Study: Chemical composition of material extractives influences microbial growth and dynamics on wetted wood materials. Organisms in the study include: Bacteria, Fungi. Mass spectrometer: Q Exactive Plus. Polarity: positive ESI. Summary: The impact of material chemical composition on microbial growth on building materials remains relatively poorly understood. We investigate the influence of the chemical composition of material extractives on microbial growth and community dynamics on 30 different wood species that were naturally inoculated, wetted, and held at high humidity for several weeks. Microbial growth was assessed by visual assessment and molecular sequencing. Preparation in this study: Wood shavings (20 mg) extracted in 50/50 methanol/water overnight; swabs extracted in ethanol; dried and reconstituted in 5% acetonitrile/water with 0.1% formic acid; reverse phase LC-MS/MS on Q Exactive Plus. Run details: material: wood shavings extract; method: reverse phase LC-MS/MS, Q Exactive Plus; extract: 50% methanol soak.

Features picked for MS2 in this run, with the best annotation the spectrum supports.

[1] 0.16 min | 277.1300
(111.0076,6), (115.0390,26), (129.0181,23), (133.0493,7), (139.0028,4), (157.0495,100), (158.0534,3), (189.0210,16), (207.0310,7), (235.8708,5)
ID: Best structure, with high confidence: Triethyl citrate, CCOC(=O)CC(O)(CC(=O)OCC)C(=O)OCC (C12H20O7, [M+H]+).
Possible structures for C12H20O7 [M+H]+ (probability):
  Triethyl citrate, CCOC(=O)CC(O)(CC(=O)OCC)C(=O)OCC (0.91)
  none of these (0.09)
Assigned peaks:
  m/z 111.0076 C5H3O3+ loss of C7H18O4
  m/z 115.0390 C5H7O3+ loss of C7H14O4
  m/z 129.0181 C5H5O4+ loss of C7H16O3
  m/z 133.0493 C5H9O4+ loss of C7H12O3
  m/z 157.0495 C7H9O4+ loss of C5H12O3

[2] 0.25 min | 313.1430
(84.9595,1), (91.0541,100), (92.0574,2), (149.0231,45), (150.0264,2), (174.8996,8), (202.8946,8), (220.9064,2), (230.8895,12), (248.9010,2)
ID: [M+H]+ of C19H20O4: Benzyl butyl phthalate, CCCCOC(=O)c1ccccc1C(=O)OCc1ccccc1, or an isomer much like it.
Possible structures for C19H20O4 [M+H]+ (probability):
  Benzyl butyl phthalate, CCCCOC(=O)c1ccccc1C(=O)OCc1ccccc1 (0.47)
  none of these (0.53)
Assigned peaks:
  m/z 91.0541 C7H7+
  m/z 149.0231 C8H5O3+ loss of C11H16O

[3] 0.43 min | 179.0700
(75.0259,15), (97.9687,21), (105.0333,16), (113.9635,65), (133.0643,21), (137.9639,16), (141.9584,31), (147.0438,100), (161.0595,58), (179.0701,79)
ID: The ion is C10H11O3+.
Possible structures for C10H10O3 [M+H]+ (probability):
  3-(3-hydroxy-4-methoxyphenyl)prop-2-enal, COc1ccc(C=CC=O)cc1O (0.06)
  Coniferyl aldehyde, COc1cc(C=CC=O)ccc1O (0.04)
  none of these (0.90)
Assigned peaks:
  m/z 105.0333 C7H5O+ loss of C3H6O2
  m/z 133.0643 C9H9O+ loss of CH2O2
  m/z 147.0438 C9H7O2+ loss of CH4O
  m/z 161.0595 C10H9O2+ loss of H2O
  m/z 179.0701 C10H11O3+ (precursor)
